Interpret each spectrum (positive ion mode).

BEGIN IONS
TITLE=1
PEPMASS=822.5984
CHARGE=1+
86.097 3
120.966 7
164.008 23 C2H8NNaO4P+
184.073 100
659.597 14 C43H79O4+ loss of C2H7NNaO4P
681.578 28 C43H78NaO4+ loss of C2H8NO4P
682.584 3
763.563 5
779.557 15 C43H81NaO8P+ loss of C2H5N
822.599 97 C45H86NNaO8P+ (precursor)
END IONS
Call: Composition C45H86NNaO8P+; not identified further. This ion alone may not settle the call. Eluted at 509 s. Energy setting: 21.

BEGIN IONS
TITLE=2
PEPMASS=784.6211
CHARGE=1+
83.085 2 C6H11+
95.086 4 C7H11+
97.101 2 C7H13+
121.101 3 C9H13+
184.073 32 C5H15NO4P+
203.086 8 C16H11+
207.998 5
292.300 2
294.316 1
311.258 2 C19H35O3+
339.290 7 C21H39O3+
364.261 5 C18H39NO4P+
365.306 2 C23H41O3+
367.320 2 C23H43O3+
378.035 1
390.276 13 C20H41NO4P+
392.293 11 C20H43NO4P+
393.336 39 C25H45O3+
394.342 2
395.352 40 C25H47O3+
421.368 12 C27H49O3+
446.340 3 C24H49NO4P+
458.690 1
518.360 2
601.506 2
643.603 9 C43H79O3+ loss of C2H8NO4P
784.625 100 C45H87NO7P+ (precursor)
END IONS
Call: Composition C45H87NO7P+; not identified further. Eluted at 524 s. Energy setting: 21.

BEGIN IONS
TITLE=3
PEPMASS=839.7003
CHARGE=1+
184.073 100 C5H15NO4P+
839.705 46 C49H96N2O6P+ (precursor)
END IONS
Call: C49H96N2O6P+; most likely C49H95N2O6P as [M+H]+. No structure assigned. Eluted at 508 s. Energy setting: 21.

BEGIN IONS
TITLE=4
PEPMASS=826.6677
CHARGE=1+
184.073 100 C5H15NO4P+
826.666 77 C48H93NO7P+ (precursor)
END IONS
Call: [M+H]+ of PC O-40:3, C48H92NO7P (rule-based lipid annotation). Only the total of carbons and double bonds is known. Eluted at 540 s. Energy setting: 21.

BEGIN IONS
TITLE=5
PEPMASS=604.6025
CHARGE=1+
252.268 9 C17H34N+
264.268 92 C18H34N+
282.279 15 C18H36NO+
586.592 7 C40H76NO+ loss of H2O
604.602 100 C40H78NO2+ (precursor)
END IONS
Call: Composition C40H78NO2+; not identified further. Eluted at 530 s. Energy setting: 21.

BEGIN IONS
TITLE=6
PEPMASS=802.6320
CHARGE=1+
184.073 38 C5H15NO4P+
185.077 4
413.266 21 C19H42O7P+
661.613 100 C43H81O4+ loss of C2H8NO4P
662.616 5
802.627 56 C45H89NO8P+ (precursor)
END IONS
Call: Composition C45H89NO8P+; not identified further. Eluted at 527 s. Energy setting: 21.

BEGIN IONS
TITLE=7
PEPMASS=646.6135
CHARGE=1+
250.253 8 C17H32N+
262.253 87 C18H32N+
264.269 9 C18H34N+
280.264 14 C18H34NO+
610.591 8 C42H76NO+ loss of 2 H2O
628.602 100 C42H78NO2+ loss of H2O
629.605 4
646.613 12 C42H80NO3+ (precursor)
END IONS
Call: Composition C42H80NO3+; not identified further. Eluted at 512 s. Energy setting: 21.

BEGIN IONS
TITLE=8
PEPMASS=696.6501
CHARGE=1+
74.096 100 C4H12N+
102.128 11 C6H16N+
113.869 7
691.981 8
END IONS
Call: Composition C43H86NO5+; not identified further. Eluted at 542 s. Energy setting: 21.

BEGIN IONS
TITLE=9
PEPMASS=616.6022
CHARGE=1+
238.253 3 C16H32N+
250.253 35 C17H32N+
252.268 5 C17H34N+
264.268 51 C18H34N+
268.263 6 C17H34NO+
282.279 9 C18H36NO+
586.592 3 C40H76NO+ loss of CH2O
598.591 6 C41H76NO+ loss of H2O
616.602 100 C41H78NO2+ (precursor)
END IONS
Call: Composition C41H78NO2+; not identified further. Eluted at 521 s. Energy setting: 21.

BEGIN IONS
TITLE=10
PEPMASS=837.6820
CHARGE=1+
146.982 3 C2H5NaO4P+
654.615 43 C42H81NNaO2+ loss of C5H14NO4P
655.619 2
778.608 49 C44H86NNaO6P+ loss of C3H9N
779.610 3
837.682 100 C47H95N2NaO6P+ (precursor)
END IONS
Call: Composition C47H95N2NaO6P+; not identified further. Eluted at 537 s. Energy setting: 21.

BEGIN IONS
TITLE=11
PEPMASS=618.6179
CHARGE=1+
238.252 2
250.253 27 C17H32N+
252.268 6 C17H34N+
264.268 59 C18H34N+
268.263 4 C17H34NO+
282.279 9 C18H36NO+
588.608 2
600.607 6 C41H78NO+ loss of H2O
618.618 100 C41H80NO2+ (precursor)
END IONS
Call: Composition C41H80NO2+; not identified further. Eluted at 544 s. Energy setting: 21.

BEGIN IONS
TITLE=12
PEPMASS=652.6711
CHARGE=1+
88.112 44 C5H14N+
309.327 22 C20H41N2+
310.311 20 C20H40NO+
327.337 31 C20H43N2O+
565.566 6 C36H73N2O2+ loss of C5H13N
593.598 100 C38H77N2O2+ loss of C3H9N
652.672 31 C41H86N3O2+ (precursor)
END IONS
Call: Precursor ion composition C41H86N3O2+; no structure assigned. Eluted at 521 s. Energy setting: 21.

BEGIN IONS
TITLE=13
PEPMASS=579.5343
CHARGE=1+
67.054 1 C5H7+
69.070 1 C5H9+
71.086 4 C5H11+
81.070 3 C6H9+
83.086 2 C6H11+
85.101 3 C6H13+
95.086 4 C7H11+
97.101 2 C7H13+
109.101 3 C8H13+
111.117 1 C8H15+
123.117 2 C9H15+
137.132 1 C10H17+
239.237 2 C16H31O+
267.268 1 C18H35O+
579.534 100 C37H71O4+ (precursor)
END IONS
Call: Composition C37H71O4+; not identified further. Likely class: Glycerolipids. Eluted at 535 s. Energy setting: 21.

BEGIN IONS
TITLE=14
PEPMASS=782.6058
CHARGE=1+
86.097 4 C5H12N+
93.070 3 C7H9+
95.085 3
102.128 5 C6H16N+
107.086 3 C8H11+
146.982 9
164.008 2
184.073 18 C5H15NO4P+
294.316 2
363.290 10 C23H39O3+
391.321 65 C25H43O3+
392.293 18 C20H43NO4P+
419.352 4 C27H47O3+
420.324 5 C22H47NO4P+
514.330 2
577.518 6 C37H69O4+
599.501 13
641.587 8 C43H77O3+ loss of C2H8NO4P
723.493 12
739.552 5
782.607 100 C45H85NO7P+ (precursor)
END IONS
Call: Composition C45H85NO7P+; not identified further. Eluted at 515 s. Energy setting: 21.

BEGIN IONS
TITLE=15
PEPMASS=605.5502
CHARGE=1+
67.054 1 C5H7+
69.070 2 C5H9+
71.086 2 C5H11+
81.070 2 C6H9+
83.086 3 C6H11+
85.101 1 C6H13+
95.086 3 C7H11+
97.101 2 C7H13+
109.101 2 C8H13+
121.101 1 C9H13+
123.094 1
123.117 2 C9H15+
173.848 1
229.220 1
263.858 1
265.252 2 C18H33O+
267.268 1 C18H35O+
317.298 1
605.550 100 C39H73O4+ (precursor)
END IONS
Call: C39H73O4+; most likely C39H74O5 as [M+H-H2O]+. No structure assigned. Eluted at 544 s. Energy setting: 21.

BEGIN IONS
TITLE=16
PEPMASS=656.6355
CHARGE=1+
250.253 5 C17H32N+
252.269 3 C17H34N+
262.253 46 C18H32N+
264.269 30 C18H34N+
280.263 9 C18H34NO+
282.279 4 C18H36NO+
290.284 4 C20H36N+
626.622 2
638.621 7
656.633 100 C44H82NO2+ (precursor)
END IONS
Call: Composition C44H82NO2+; not identified further. Eluted at 542 s. Energy setting: 21.

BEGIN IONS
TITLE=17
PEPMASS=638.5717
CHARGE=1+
102.128 26
339.289 100 C21H39O3+
537.535 6
565.566 4
603.534 55 C39H71O4+ loss of H2O + NH3
621.542 6
638.572 14 C39H76NO5+ (precursor)
END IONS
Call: Composition C39H76NO5+; not identified further. Eluted at 518 s. Energy setting: 21.

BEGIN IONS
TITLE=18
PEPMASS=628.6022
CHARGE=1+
250.253 7 C17H32N+
262.253 81 C18H32N+
264.269 11 C18H34N+
280.264 13 C18H34NO+
610.592 7 C42H76NO+ loss of H2O
628.602 100 C42H78NO2+ (precursor)
END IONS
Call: Composition C42H78NO2+; not identified further. Eluted at 513 s. Energy setting: 21.

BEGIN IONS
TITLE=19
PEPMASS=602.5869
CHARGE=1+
224.238 2 C15H30N+
236.237 26 C16H30N+
252.268 4 C17H34N+
254.247 4 C16H32NO+
262.253 6 C18H32N+
264.268 51 C18H34N+
282.279 8 C18H36NO+
572.576 2 C39H74NO+ loss of CH2O
584.576 7 C40H74NO+ loss of H2O
602.586 100 C40H76NO2+ (precursor)
END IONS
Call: Composition C40H76NO2+; not identified further. Eluted at 508 s. Energy setting: 21.

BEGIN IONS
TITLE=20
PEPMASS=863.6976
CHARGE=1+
146.982 5 C2H5NaO4P+
184.074 2
200.201 4 C12H26NO+
680.631 45 C44H83NNaO2+ loss of C5H14NO4P
681.636 3
778.603 1
804.624 45 C46H88NNaO6P+ loss of C3H9N
805.624 3
863.699 100 C49H97N2NaO6P+ (precursor)
END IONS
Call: C49H97N2NaO6P+; most likely C49H97N2O6P as [M+Na]+. No structure assigned. Eluted at 529 s. Energy setting: 21.

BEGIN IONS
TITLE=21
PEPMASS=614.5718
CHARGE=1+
95.086 4
239.237 3
264.268 16 C18H34N+
265.272 22
266.276 5
313.274 32 C19H37O3+
341.305 36 C21H41O3+
579.534 100 C37H71O4+ loss of H2O + NH3
END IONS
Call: diacylglycerol; DG 16:0_18:0; C37H72O5; [M+NH4]+. Eluted at 534 s. Energy setting: 21.

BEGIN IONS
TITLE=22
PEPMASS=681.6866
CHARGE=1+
85.101 19 C6H13+
88.112 56 C5H14N+
95.085 19 C7H11+
97.101 22 C7H13+
102.127 9 C6H16N+
196.094 9
203.085 43
264.269 15 C18H34N+
267.268 14 C18H35O+
341.305 100 C21H41O3+
397.331 13
600.129 9
604.601 24 C40H78NO2+ loss of C3H11NO
664.458 11
681.686 13 C43H89N2O3+ (precursor)
END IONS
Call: Formula only (level 4): C43H88N2O3, [M+H]+. Eluted at 531 s. Energy setting: 21.

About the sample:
Sample origin: Homo sapiens; human cytomegalovirus
Acquired on: Thermo Orbitrap Exploris 240
Study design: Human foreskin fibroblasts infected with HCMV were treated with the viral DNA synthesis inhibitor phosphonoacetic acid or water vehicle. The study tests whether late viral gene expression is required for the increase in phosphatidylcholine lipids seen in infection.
Sample: strain: primary human foreskin fibroblasts (HFF); treatment: HCMV infection with phosphonoacetic acid; method: positive mode, reversed phase C18; material: cultured primary fibroblast cells; dose: 100 ug/mL; time: 72 hours post infection
Dataset: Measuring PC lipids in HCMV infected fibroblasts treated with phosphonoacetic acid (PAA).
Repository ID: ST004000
